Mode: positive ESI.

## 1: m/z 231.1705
80.0493: 0.02
82.0660: 0.02
86.0971: 1.00 = C5H12N+
117.9599: 0.02
132.1021: 0.33 = C6H14NO2+ (C5H9NO lost)
158.9620: 0.03
166.9465: 0.03
185.1652: 0.17 = C10H21N2O+ (CH2O2 lost)
186.1133: 0.02
189.9613: 0.03
207.9734: 0.07
213.1601: 0.02
213.9238: 0.03
231.1702: 0.39 = precursor
Result: Likely formula C11H22N2O3 ([M+H]+, ion C11H23N2O3+). Observed at 146 s.
Ranked candidates for C11H22N2O3 [M+H]+: Valylleucine, CC(C)CC(NC(=O)C(N)C(C)C)C(=O)O, p=0.25 | ValylIsoleucine, CCC(C)C(NC(=O)C(N)C(C)C)C(=O)O, p=0.17 | none of these, p=0.58

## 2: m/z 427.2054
78.1137: 0.02
80.0503: 0.03
86.9513: 0.02
90.9945: 0.02
122.0966: 0.10 = C8H12N+
136.0386: 0.02
150.0915: 0.04
168.1019: 0.25 = C9H14NO2+
196.0969: 0.04
214.1075: 1.00 = C10H16NO4+
370.3395: 0.02
Result: The ion is C20H31N2O8+. Observed at 148 s.

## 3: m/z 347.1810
86.0606: 0.76 = C4H8NO+
87.0638: 0.27
113.0712: 0.25 = C5H9N2O+
114.0555: 0.18 = C5H8NO2+
114.0748: 0.13
127.0869: 0.29 = C6H11N2O+
128.0704: 0.21 = C6H10NO2+
128.0903: 0.12
131.0819: 0.39 = C5H11N2O2+
132.0854: 0.18
133.0868: 0.14 = C6H13O3+
145.0972: 0.18 = C6H13N2O2+
146.1003: 0.10
195.1143: 0.11
197.1181: 0.11 = C11H17O3+
272.1503: 0.16 = C13H22NO5+ (C2H5NO2 lost)
285.1569: 0.25 = C14H23NO5+•
286.1602: 0.16
287.1611: 0.97 = C13H23N2O5+ (C2H4O2 lost)
305.1716: 0.41 = C13H25N2O6+ (C2H2O lost)
329.1729: 0.22
347.1816: 1.00 = precursor
Result: Level 4: C15H26N2O7 | [M+H]+. Observed at 182 s.

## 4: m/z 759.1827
137.0234: 0.05
141.1024: 0.03
194.0812: 0.06 = C10H12NO3+
291.0072: 0.03
308.0085: 0.04
321.0790: 0.03
347.0557: 0.09
348.0644: 0.29 = C16H15NO6P+
361.0976: 0.09 = C11H21O13+
365.0666: 0.07
389.0927: 0.03
403.1082: 0.03
404.1145: 0.28 = C11H22N3O13+
405.1223: 0.42 = C19H22N2O6P+
470.1245: 0.03
488.1581: 0.04 = C12H30N3O17+
522.1179: 0.03
540.1301: 0.12
568.1284: 0.04
606.1392: 0.03
623.1674: 0.83
759.1830: 1.00 = precursor
Result: C22H40N4O23P+ fits the precursor and fragments; [M+H]+ of C22H39N4O23P. Structure not assigned. Observed at 423 s.

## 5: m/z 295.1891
83.0861: 0.12 = C6H11+
85.0291: 0.68 = C4H5O2+
101.0238: 0.35 = C4H5O3+
121.1015: 0.08 = C9H13+
130.0324: 0.07
133.1014: 0.08 = C10H13+
137.0603: 0.05 = C8H9O2+
137.0963: 0.05 = C9H13O+
139.1119: 0.23 = C9H15O+
149.0234: 0.09 = C8H5O3+
161.0964: 0.08 = C11H13O+
165.0545: 0.10 = C9H9O3+
175.1118: 0.31 = C12H15O+
179.1068: 0.11 = C11H15O2+
193.1226: 0.27 = C12H17O2+
195.1743: 0.05 = C13H23O+
203.1065: 0.12
221.1173: 1.00 = C13H17O3+ (C4H10O lost)
239.1282: 0.25 = C13H19O4+ (C4H8 lost)
267.1955: 0.06 = C16H27O3+ (CO lost)
272.0946: 0.11
295.1893: 0.93 = precursor
Result: Likely formula C17H26O4 ([M+H]+, ion C17H27O4+). Observed at 460 s.

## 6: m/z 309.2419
81.0705: 0.10 = C6H9+
93.0704: 0.10 = C7H9+
95.0858: 0.06 = C7H11+
97.0652: 0.04 = C6H9O+
99.0808: 0.04 = C6H11O+
107.0857: 0.06 = C8H11+
109.1016: 0.04 = C8H13+
119.0857: 0.04 = C9H11+
133.1012: 0.04 = C10H13+
135.1167: 0.04 = C10H15+
147.1163: 0.03 = C11H15+
149.1322: 0.04 = C11H17+
153.1273: 0.04 = C10H17O+
165.1273: 0.08 = C11H17O+
175.1482: 0.04 = C13H19+
193.1586: 0.07 = C13H21O+
216.9832: 0.04
230.9990: 0.08
245.0479: 0.03
291.2014: 0.03
291.2319: 0.32 = C19H31O2+ (H2O lost)
309.2420: 1.00 = precursor
Result: The ion is C19H33O3+. Observed at 474 s.

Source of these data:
Instrument: Q Exactive
Material: siderophore standard mixture
Dose: 100 uM iron
Run type: standard
Data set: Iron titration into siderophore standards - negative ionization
